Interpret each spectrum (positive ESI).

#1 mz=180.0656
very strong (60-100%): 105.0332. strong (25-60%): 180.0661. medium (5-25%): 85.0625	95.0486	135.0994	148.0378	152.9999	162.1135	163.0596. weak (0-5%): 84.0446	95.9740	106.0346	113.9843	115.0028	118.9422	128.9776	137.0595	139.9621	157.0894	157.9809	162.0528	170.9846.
Composition C9H10NO3+; not identified further. (p = 1.00). tR 104 s.
Peak assignments: 84.0446 C4H6NO+ (loss of C5H4O2) | 95.0486 C6H7O+ (loss of C3H3NO2) | 105.0332 C7H5O+ (loss of C2H5NO2) | 137.0595 C8H9O2+ (loss of HNCO) | 180.0661 precursor

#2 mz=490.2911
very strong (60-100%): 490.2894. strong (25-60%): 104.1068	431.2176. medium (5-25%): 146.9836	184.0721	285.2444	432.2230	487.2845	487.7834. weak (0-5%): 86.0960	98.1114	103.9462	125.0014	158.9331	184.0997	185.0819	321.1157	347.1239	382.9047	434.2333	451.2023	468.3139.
Lipid LPC 14:0 (C22H46NO7P, [M+Na]+); chains and positions are not fixed. (p = 0.95). tR 386 s.
Peak assignments: 86.0960 C5H12N+ | 104.1068 C5H14NO+ | 146.9836 C4H4O4P+ | 285.2444 C20H31N+• | 431.2176 C19H37NaO7P+ (loss of C3H9N) | 490.2894 precursor

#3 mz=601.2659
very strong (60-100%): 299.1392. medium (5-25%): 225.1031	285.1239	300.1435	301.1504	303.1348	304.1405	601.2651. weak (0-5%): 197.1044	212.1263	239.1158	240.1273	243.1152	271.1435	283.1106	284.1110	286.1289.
Composition C33H37N4O7+; not identified further. Likely class: Tetrapyrroles and derivatives. (p = 0.95). tR 316 s.
Peak assignments: 299.1392 C17H19N2O3+ | 301.1504 C12H21N4O5+ | 601.2651 precursor

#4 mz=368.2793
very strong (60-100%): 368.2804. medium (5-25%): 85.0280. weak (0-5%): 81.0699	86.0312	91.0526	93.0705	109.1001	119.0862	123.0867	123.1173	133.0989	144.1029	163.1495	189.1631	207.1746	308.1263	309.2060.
CAR 14:2, C21H37NO4, [M+H]+; acylcarnitine by its class-specific fragments. The chain is known only by its carbons and double bonds. tR 348 s.
Peak assignments: 85.0280 C4H5O2+ | 93.0705 C7H9+ | 123.1173 C9H15+ | 189.1631 C14H21+ | 207.1746 C14H23O+ | 309.2060 C18H29O4+ (loss of C3H9N) | 368.2804 precursor

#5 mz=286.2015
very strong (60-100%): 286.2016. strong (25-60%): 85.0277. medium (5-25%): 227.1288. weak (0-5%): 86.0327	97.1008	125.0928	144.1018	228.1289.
Composition C15H28NO4+; not identified further. Likely class: Fatty Acyls. (p = 1.00). tR 184 s.
Peak assignments: 85.0277 C4H5O2+ | 97.1008 C7H13+ | 144.1018 C7H14NO2+ | 286.2016 precursor

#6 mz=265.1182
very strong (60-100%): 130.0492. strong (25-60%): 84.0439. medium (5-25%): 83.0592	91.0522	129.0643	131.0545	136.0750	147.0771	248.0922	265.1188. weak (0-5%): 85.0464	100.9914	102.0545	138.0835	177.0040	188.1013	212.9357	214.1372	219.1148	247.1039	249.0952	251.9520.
[M+H]+, C13H16N2O4, NC(=O)CCC(NC(=O)Cc1ccccc1)C(=O)O, Phenylacetylglutamine [level 2]. Class: Carboxylic acids and derivatives. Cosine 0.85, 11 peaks. tR 109 s.
Peak assignments: 83.0592 C4H7N2+ | 84.0439 C4H6NO+ | 102.0545 C4H8NO2+ | 130.0492 C5H8NO3+ from *C(CCC(N)=O)C(=O)O | 136.0750 C8H10NO+ from *NC(=O)Cc1ccccc1 | 147.0771 C5H11N2O3+ from *NC(CCC(N)=O)C(=O)O | 248.0922 C13H14NO4+ (loss of NH3) | 265.1188 precursor

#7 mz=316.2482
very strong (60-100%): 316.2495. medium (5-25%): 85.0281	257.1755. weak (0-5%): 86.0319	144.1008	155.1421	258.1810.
[M+H]+ of CAR 10:0, C17H33NO4 (rule-based lipid annotation). tR 292 s.
Peak assignments: 85.0281 C4H5O2+ | 144.1008 C7H14NO2+ | 155.1421 C10H19O+ | 316.2495 precursor

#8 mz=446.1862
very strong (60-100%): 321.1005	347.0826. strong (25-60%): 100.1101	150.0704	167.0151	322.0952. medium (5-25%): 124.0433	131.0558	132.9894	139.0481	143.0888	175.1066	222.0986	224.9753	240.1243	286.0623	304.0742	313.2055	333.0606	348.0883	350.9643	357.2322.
C21H28N5O4S+; most likely C21H27N5O4S as [M+H]+. No structure assigned. Likely class: Benzene and substituted derivatives. (p = 1.00). tR 293 s.
Possible structures for C21H27N5O4S [M+H]+ (probability): Cc1cncc(C(=O)NCCc2ccc(S(=O)(=O)NC(=O)NC3CCCCC3)cc2)n1: 17% | something else: 83%
Peak assignments: 124.0433 C3H10NO2S+ | 143.0888 C8H15S+ | 167.0151 C8H7O2S+ | 175.1066 C7H15N2O3+ | 222.0986 C9H12N5O2+ | 240.1243 C13H14N5+ | 304.0742 C14H14N3O3S+ | 321.1005 C14H17N4O3S+ | 322.0952 C13H16N5O3S+

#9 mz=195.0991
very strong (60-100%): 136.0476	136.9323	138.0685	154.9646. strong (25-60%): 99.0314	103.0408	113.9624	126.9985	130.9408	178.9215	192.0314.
Unassigned. tR 170 s.

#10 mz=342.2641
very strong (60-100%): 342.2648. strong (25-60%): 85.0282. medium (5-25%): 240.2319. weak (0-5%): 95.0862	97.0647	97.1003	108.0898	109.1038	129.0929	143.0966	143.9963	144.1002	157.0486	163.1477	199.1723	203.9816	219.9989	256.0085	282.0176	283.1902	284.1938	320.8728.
Fragments are those of a acylcarnitine. Mass fits CAR 12:1, C19H35NO4, as [M+H]+. tR 320 s.
Peak assignments: 85.0282 C4H5O2+ | 95.0862 C7H11+ | 97.1003 C7H13+ | 157.0486 C7H9O4+ | 163.1477 C12H19+ | 240.2319 C15H30NO+ | 283.1902 C16H27O4+ (loss of C3H9N) | 342.2648 precursor

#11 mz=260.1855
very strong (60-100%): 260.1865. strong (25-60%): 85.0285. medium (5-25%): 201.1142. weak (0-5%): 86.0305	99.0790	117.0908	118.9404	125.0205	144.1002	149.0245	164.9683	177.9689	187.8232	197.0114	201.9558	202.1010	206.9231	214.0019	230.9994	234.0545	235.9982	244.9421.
Composition C13H26NO4+; not identified further. (p = 1.00). tR 144 s.
Peak assignments: 85.0285 C4H5O2+ | 260.1865 precursor

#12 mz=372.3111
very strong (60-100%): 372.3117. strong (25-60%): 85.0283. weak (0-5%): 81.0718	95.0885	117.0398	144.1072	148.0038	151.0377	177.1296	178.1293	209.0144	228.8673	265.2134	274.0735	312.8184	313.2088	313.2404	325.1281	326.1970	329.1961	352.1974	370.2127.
Composition C21H42NO4+; not identified further. Likely class: Fatty Acyls. (p = 0.98). tR 407 s.
Peak assignments: 85.0283 C4H5O2+ | 372.3117 precursor

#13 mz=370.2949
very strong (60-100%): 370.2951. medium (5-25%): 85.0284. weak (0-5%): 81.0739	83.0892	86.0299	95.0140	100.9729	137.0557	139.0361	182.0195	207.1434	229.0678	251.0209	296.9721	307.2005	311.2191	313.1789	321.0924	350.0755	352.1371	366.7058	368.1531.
Composition C21H40NO4+; not identified further. (p = 0.97). tR 379 s.
Peak assignments: 85.0284 C4H5O2+ | 370.2951 precursor

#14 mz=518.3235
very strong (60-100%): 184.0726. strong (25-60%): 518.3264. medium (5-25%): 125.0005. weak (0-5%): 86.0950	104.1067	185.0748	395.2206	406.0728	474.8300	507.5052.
lysophosphatidylcholine; LPC 18:3; C26H48NO7P; [M+H]+. tR 390 s.
Peak assignments: 125.0005 C2H6O4P+ | 184.0726 C5H15NO4P+ | 518.3264 precursor

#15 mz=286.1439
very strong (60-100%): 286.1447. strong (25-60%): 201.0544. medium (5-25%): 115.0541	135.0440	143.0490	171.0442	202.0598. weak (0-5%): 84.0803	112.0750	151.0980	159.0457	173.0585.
[M+H]+, C17H19NO3, O=C(C=CC=Cc1ccc2c(c1)OCO2)N1CCCCC1, Piperine [level 2]. Class: Alkaloids and derivatives. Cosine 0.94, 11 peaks. tR 346 s.
Peak assignments: 84.0803 C5H10N+ tetrahydropyridinium (piperidine type) | 112.0750 C6H10NO+ from *C(=O)N1CCCCC1 | 115.0541 C9H7+ | 135.0440 C8H7O2+ | 143.0490 C10H7O+ | 171.0442 C11H7O2+ | 173.0585 C11H9O2+ from *C=CC=Cc1ccc2c(c1)OCO2 | 201.0544 C12H9O3+ from *C(=O)C=CC=Cc1ccc2c(c1)OCO2 | 286.1447 precursor

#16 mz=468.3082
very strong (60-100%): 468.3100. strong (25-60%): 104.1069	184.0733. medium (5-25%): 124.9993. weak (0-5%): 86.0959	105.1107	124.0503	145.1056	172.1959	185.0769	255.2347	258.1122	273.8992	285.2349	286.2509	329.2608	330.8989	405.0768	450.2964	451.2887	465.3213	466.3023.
LPC 14:0, C22H46NO7P, [M+H]+; lysophosphatidylcholine by its class-specific fragments. tR 388 s.
Peak assignments: 104.1069 C5H14NO+ | 124.9993 C2H6O4P+ | 184.0733 C5H15NO4P+ | 450.2964 C22H45NO6P+ (loss of H2O) | 468.3100 precursor

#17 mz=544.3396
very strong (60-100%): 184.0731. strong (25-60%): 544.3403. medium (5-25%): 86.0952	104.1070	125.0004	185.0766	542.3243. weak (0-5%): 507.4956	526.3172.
lysophosphatidylcholine; LPC 20:4; C28H50NO7P; [M+H]+. tR 418 s.
Peak assignments: 104.1070 C5H14NO+ | 125.0004 C2H6O4P+ | 184.0731 C5H15NO4P+ | 544.3403 precursor

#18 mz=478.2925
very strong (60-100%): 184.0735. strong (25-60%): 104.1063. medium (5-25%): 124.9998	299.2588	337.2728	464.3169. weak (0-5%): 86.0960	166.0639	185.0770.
Composition C23H45NO7P+; not identified further. Likely class: Glycerophospholipids. (p = 1.00). tR 411 s.
Peak assignments: 104.1063 C5H14NO+ | 124.9998 C2H6O4P+ | 184.0735 C5H15NO4P+ | 337.2728 C21H37O3+

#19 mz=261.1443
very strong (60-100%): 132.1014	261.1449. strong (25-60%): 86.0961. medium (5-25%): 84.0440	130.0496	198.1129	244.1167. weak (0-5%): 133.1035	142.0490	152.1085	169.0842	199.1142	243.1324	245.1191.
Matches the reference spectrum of gamma-Glutamylleucine. Formula C11H20N2O5, ion [M+H]+, structure CC(C)CC(NC(=O)CCC(N)C(=O)O)C(=O)O. Regioisomers cannot be ruled out by MS2. Compound class: Organic acids and derivatives / Carboxylic acids and derivatives. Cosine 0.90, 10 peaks. tR 97 s.
Peak assignments: 84.0440 C4H6NO+ | 86.0961 C5H12N+ | 130.0496 C5H8NO3+ | 132.1014 C6H14NO2+ | 142.0490 C6H8NO3+ | 198.1129 C10H16NO3+ (loss of CH5NO2) | 244.1167 C11H18NO5+ (loss of NH3) | 261.1449 precursor

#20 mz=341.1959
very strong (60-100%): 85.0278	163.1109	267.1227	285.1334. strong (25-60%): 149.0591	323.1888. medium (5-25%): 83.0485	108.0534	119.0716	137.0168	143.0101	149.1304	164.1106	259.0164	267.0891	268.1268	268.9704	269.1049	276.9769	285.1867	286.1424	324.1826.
C18H29O6+; most likely C18H28O6 as [M+H]+. No structure assigned. Likely class: Benzene and substituted derivatives. (p = 0.94). tR 352 s.
Possible structures for C18H28O6 [M+H]+ (probability): CC(C)(C)c1cc(CCC(=O)OCC(CO)(CO)CO)ccc1O (in silico): 22% | something else: 78%
Peak assignments: 83.0485 C5H7O+ | 85.0278 C4H5O2+ | 149.0591 C9H9O2+ | 163.1109 C11H15O+ | 267.1227 C14H19O5+ (loss of C4H10O) | 285.1334 C14H21O6+ (loss of C4H8)

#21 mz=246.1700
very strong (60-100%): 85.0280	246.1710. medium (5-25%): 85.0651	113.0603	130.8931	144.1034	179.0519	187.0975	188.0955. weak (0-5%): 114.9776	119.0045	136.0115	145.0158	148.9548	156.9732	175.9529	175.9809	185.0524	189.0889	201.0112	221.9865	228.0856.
Composition C12H24NO4+; not identified further. (p = 0.99). tR 106 s.
Peak assignments: 85.0280 C4H5O2+ | 85.0651 C5H9O+ | 113.0603 C6H9O2+ | 246.1710 precursor

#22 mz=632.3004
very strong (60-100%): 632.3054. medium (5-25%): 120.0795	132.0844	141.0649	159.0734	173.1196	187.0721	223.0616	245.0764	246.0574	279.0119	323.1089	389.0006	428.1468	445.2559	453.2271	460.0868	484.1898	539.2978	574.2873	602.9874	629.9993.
No annotation. tR 144 s.

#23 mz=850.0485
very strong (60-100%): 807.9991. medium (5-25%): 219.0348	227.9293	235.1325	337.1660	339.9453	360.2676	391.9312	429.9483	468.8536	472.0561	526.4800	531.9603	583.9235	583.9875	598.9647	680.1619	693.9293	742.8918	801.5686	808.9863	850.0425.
Unassigned. tR 170 s.

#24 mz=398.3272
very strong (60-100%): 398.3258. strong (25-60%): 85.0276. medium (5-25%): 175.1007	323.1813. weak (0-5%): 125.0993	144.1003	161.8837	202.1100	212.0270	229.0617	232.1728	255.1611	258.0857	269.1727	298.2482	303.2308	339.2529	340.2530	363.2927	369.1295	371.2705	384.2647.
Lipid: CAR 16:1 (C23H43NO4, [M+H]+). tR 426 s.
Peak assignments: 85.0276 C4H5O2+ | 303.2308 C20H31O2+ (loss of C3H13NO2) | 339.2529 C20H35O4+ (loss of C3H9N) | 398.3258 precursor

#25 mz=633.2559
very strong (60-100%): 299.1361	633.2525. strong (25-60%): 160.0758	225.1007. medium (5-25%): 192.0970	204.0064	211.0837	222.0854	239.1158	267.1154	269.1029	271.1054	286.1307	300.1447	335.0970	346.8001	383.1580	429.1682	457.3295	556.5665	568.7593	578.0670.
Not annotated. tR 329 s.

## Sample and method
Species: Homo sapiens
Instrument: maXis 4G
Preparation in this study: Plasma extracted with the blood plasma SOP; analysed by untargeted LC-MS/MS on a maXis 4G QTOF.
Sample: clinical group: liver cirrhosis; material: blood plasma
Data set: Nobel twin study blood plasma
Accession: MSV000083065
